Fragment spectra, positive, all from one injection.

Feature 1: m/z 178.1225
strong (>30%): 119.0493 [C8H7O+ (C3H9N lost)] 178.1224 [precursor]
medium (5-30%): 56.9656 58.0660 [C3H8N+] 84.0812 [C5H10N+ (C6H6O lost)] 91.0548 [C7H7+ (C4H9NO lost)] 132.0812 [C9H10N+ (C2H6O lost)] 136.0756 [C8H10NO+ (C3H6 lost)] 150.0551 160.1124 [C11H14N+ (H2O lost)] 172.9537
weak (<5%): 72.0119 79.8683 103.9049
Identity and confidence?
Likely formula C11H15NO ([M+H]+, ion C11H16NO+). It comes off at 61 s.

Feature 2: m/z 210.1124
strong (>30%): 96.0448 [C5H6NO+] 210.1121 [precursor]
medium (5-30%): 69.0707 [C5H9+] 84.0814 [C5H10N+] 86.0969 [C5H12N+] 89.0424 109.0765 110.0606 [C6H8NO+] 127.0393 [C6H7O3+ (C5H9N lost)] 147.0917 148.1119 [C10H14N+ (CH2O3 lost)] 164.1062 187.0078
weak (<5%): 58.9894 125.0707
What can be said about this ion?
The ion is C11H16NO3+. It comes off at 69 s.
Structure candidates for C11H15NO3 [M+H]+, most likely first: CCC(C)C(C(=O)O)n1ccccc1=O (in silico): 0.15; 2-(2-formylpyrrol-1-yl)-3-methylpentanoic acid, CCC(C)C(C(=O)O)n1cccc1C=O: 0.05; none of these: 0.80

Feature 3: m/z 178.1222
strong (>30%): 119.0496 [C8H7O+ (C3H9N lost)] 178.1228 [precursor]
medium (5-30%): 58.0659 [C3H8N+] 68.0342 84.0814 [C5H10N+ (C6H6O lost)] 91.0546 [C7H7+ (C4H9NO lost)] 115.9356 150.0909 [C9H12NO+ (C2H4 lost)] 172.9523
Identity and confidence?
The ion is C11H16NO+. It comes off at 94 s.
Structure candidates for C11H16NO [M]+, most likely first: (2-formylphenyl)methyl-trimethylazanium, C[N+](C)(C)Cc1ccccc1C=O: 0.25; [(E)-2-(4-hydroxyphenyl)ethenyl]-trimethylazanium, C[N+](C)(C)C=Cc1ccc(O)cc1: 0.06; trimethyl(phenacyl)azanium, C[N+](C)(C)CC(=O)c1ccccc1: 0.05; trimethyl-(4-methylbenzoyl)azanium, Cc1ccc(C(=O)[N+](C)(C)C)cc1: 0.04; none of these: 0.60

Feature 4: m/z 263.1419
strong (>30%): 56.0503 [C3H6N+] 104.0531 [C4H10NS+]
medium (5-30%): 61.0113 [C2H5S+] 70.0658 [C4H8N+] 84.0812 [C5H10N+] 86.0969 [C5H12N+] 116.0706 [C5H10NO2+] 120.0808 [C8H10N+] 215.1381 238.0384 245.1284 256.0497 263.1397 [precursor]
weak (<5%): 61.0471 74.0607 99.8770 132.1021 [C6H14NO2+] 217.1355 245.0885
What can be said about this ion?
Likely formula C11H22N2O3S ([M+H]+, ion C11H23N2O3S+). It comes off at 100 s.
Structure candidates for C11H22N2O3S [M+H]+, most likely first: methionylisoleucine, CCC(C)C(NC(=O)C(N)CCSC)C(=O)O: 0.30; Met-Leu, CSCCC(N)C(=O)NC(CC(C)C)C(=O)O: 0.17; none of these: 0.53

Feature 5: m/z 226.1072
strong (>30%): 126.0550 [C6H8NO2+] 180.1018 [C10H14NO2+ (CH2O2 lost)] 226.1071 [precursor]
medium (5-30%): 55.0550 [C4H7+] 62.0682 70.0658 [C4H8N+] 78.9253 83.0498 [C5H7O+] 84.0811 [C5H10N+] 86.0968 [C5H12N+] 101.0601 [C5H9O2+] 112.1006 192.8013 208.0965 [C11H14NO3+ (H2O lost)] 212.1578
weak (<5%): 54.9952
What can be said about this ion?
Likely formula C11H15NO4 ([M+H]+, ion C11H16NO4+). It comes off at 104 s.
Structure candidates for C11H15NO4 [M+H]+, most likely first: 5-(3-hydroxy-2-methyl-4-oxo-1-pyridinyl)pentanoic acid, Cc1c(O)c(=O)ccn1CCCCC(=O)O: 0.17; Cc1cc(O)cc(=O)n1CCCCC(=O)O (in silico): 0.06; none of these: 0.77

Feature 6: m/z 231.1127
strong (>30%): 158.0963 [C11H12N+ (C2H3NO2 lost)] 188.0704 [C11H10NO2+ (C2H5N lost)]
medium (5-30%): 74.0244 [C2H4NO2+] 130.0652 [C9H8N+ indolylmethyl (quinolinium)] 144.0807 [C10H10N+ (C3H5NO2 lost)] 146.0598 [C9H8NO+ (C4H7NO lost)] 159.1000 168.0806 [C12H10N+ (CH5NO2 lost)] 214.0860 [C13H12NO2+ (NH3 lost)] 231.1124 [precursor]
weak (<5%): 56.0502 [C3H6N+] 70.0659 72.0812 84.0813 86.0968 102.0550 [C4H8NO2+] 143.0729 146.0964 154.0651 [C11H8N+ (C2H7NO2 lost)] 157.0886 170.0966 [C12H12N+ (CH3NO2 lost)] 185.1071 [C12H13N2+ (CH2O2 lost)]
Identity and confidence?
Putatively Tetrahydroharman-3-carboxylic acid (C13H14N2O2, [M+H]+): CC1NC(C(=O)O)Cc2c1[nH]c1ccccc21. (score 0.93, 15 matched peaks). It comes off at 107 s.

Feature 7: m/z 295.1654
strong (>30%): 295.1648 [precursor]
medium (5-30%): 55.0549 [C4H7+] 70.0658 [C4H8N+] 72.0813 [C4H10N+] 84.0813 [C5H10N+] 86.0969 [C5H12N+] 101.0600 [C5H9O2+] 116.0705 [C5H10NO2+] 120.0443 [C7H6NO+] 130.0865 [C6H12NO2+] 136.0754 [C8H10NO+] 176.0566 195.1125 [C10H15N2O2+]
weak (<5%): 70.0295 [C3H4NO+] 85.0845 108.0808 [C7H10N+] 110.0713 120.0808 [C8H10N+] 127.9136 149.9417 179.1176 [C10H15N2O+] 231.1125 [C13H15N2O2+ (C2H8O2 lost)]
Best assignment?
The ion is C15H23N2O4+. It comes off at 126 s.

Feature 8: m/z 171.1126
strong (>30%): 69.0705 [C5H9+] 72.0814 [C4H10N+ (C4H5NO2 lost)] 86.0969 [C5H12N+ (C3H3NO2 lost)]
medium (5-30%): 72.0451 [C3H6NO+ (C5H9NO lost)] 84.0813 [C5H10N+ (C3H5NO2 lost)] 89.0715 [C3H9N2O+ (C5H6O lost)] 104.0345 107.9509 112.0759 [C6H10NO+ (C2H5NO lost)] 115.0541 116.0341 125.0596 [C7H9O2+ (CH6N2 lost)] 125.9611 143.1180 [C7H15N2O+ (CO lost)] 148.9772 154.0865 [C8H12NO2+ (NH3 lost)]
weak (<5%): 55.0548 68.9871 93.0702 97.0652 [C6H9O+ (C2H6N2O lost)] 100.0762 [C5H10NO+ (C3H5NO lost)] 130.9666
Identity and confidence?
The ion is C8H15N2O2+. It comes off at 127 s.

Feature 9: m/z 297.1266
strong (>30%): 120.0809 [C8H10N+]
medium (5-30%): 70.0657 [C4H8N+] 84.0813 [C5H10N+] 86.0970 [C5H12N+] 116.0708 121.0845 133.0319 [C5H9O2S+] 150.0583 [C5H12NO2S+] 165.1021 297.1230
weak (<5%): 61.0112 72.0814 [C4H10N+] 84.0448 91.9479 101.0601 104.0532 [C4H10NS+] 110.0716 129.1024 130.0867 [C6H12NO2+] 148.1120 197.1282 251.1380
What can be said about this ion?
Level 3: C14H20N2O3S | [M+H]+ | H-Phe-Met-OH or isomer | S(C)CCC(NC(=O)C(N)Cc1ccccc1)C(=O)O. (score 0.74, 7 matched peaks). It comes off at 128 s.

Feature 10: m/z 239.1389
strong (>30%): 134.0964 [C9H12N+] 197.1283 [C10H17N2O2+ (C2H2O lost)]
medium (5-30%): 84.0813 [C5H10N+] 130.0862 [C6H12NO2+] 175.1229 [C11H15N2+ (CH2O2 + H2O lost)] 176.1068 [C11H14NO+ (CH5NO2 lost)] 193.1336 [C11H17N2O+ (CH2O2 lost)] 221.1284 [C12H17N2O2+ (H2O lost)] 239.1383 [precursor]
weak (<5%): 70.0658 86.0969 120.0809 135.0997 148.1122 151.1230 158.0960 [C11H12N+ (CH7NO3 lost)] 211.1442 221.0441 221.0921
Identity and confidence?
Likely formula C12H18N2O3 ([M+H]+, ion C12H19N2O3+). It comes off at 132 s.
Structure candidates for C12H18N2O3 [M+H]+, most likely first: CC(=O)NC(CCCCn1cccc1)C(=O)O (in silico): 0.13; CC(=O)c1cccn1CCCCC(N)C(=O)O (in silico): 0.06; none of these: 0.81

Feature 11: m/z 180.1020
strong (>30%): 80.0500 [C5H6N+] 101.0601 [C5H9O2+ (C5H5N lost)] 180.1017 [precursor]
medium (5-30%): 55.0550 [C4H7+] 59.0498 [C3H7O+] 83.0497 [C5H7O+ (C5H7NO lost)] 94.0655 [C6H8N+ (C4H6O2 lost)] 120.0810 [C8H10N+ (C2H4O2 lost)] 150.0912 [C9H12NO+ (CH2O lost)]
weak (<5%): 81.0533 84.0812 102.0632 152.1069
Best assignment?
The ion is C10H14NO2+. It comes off at 137 s.

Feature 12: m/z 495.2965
strong (>30%): 495.2962 [precursor]
medium (5-30%): 84.0813 [C5H10N+] 98.0968 [C6H12N+] 100.0761 [C5H10NO+] 112.1123 [C7H14N+] 129.1386 [C7H17N2+] 155.1178 [C8H15N2O+] 213.0909 [C14H13O2+] 225.0908 [C15H13O2+] 253.0855 [C16H13O3+] 271.0961 [C16H15O4+] 350.1746 [C22H24NO3+] 421.2120 [C25H29N2O4+ (C3H10N2 lost)] 452.2538 [C26H34N3O4+ (C2H5N lost)] 466.2699 [C27H36N3O4+ (CH3N lost)] 478.2694 [C28H36N3O4+ (NH3 lost)]
weak (<5%): 56.0503 [C3H6N+] 58.0659 [C3H8N+] 72.0815 [C4H10N+] 113.0710 [C5H9N2O+] 169.1333 [C9H17N2O+] 467.2728
What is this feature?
Likely formula C28H38N4O4 ([M+H]+, ion C28H39N4O4+). Class: Macrolactams. It comes off at 148 s.
Structure candidates for C28H38N4O4 [M+H]+, most likely first: O=C1CC2NCCCNCCCCN(CCCN1)C(=O)CCc1ccc(O)c(c1)Oc1ccc2cc1 (in silico): 0.18; none of these: 0.82

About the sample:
Species: Rattus norvegicus
Acquired on: Q Exactive
Study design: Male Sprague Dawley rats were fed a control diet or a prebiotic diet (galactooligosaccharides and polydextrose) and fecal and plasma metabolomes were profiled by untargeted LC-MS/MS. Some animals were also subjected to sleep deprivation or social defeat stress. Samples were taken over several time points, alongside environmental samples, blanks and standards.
Sample metadata: time: time point 1; treatment: prebiotic diet (GOS and polydextrose); latitude and longitude as deposited: 42.06 N, 87.67 W; material: feces; strain: Sprague Dawley; extract: methanol-water methanol-water (1:1); method: C18 reverse phase, positive mode, Q Exactive
Data set: ONR Primary - Stool and Plasma
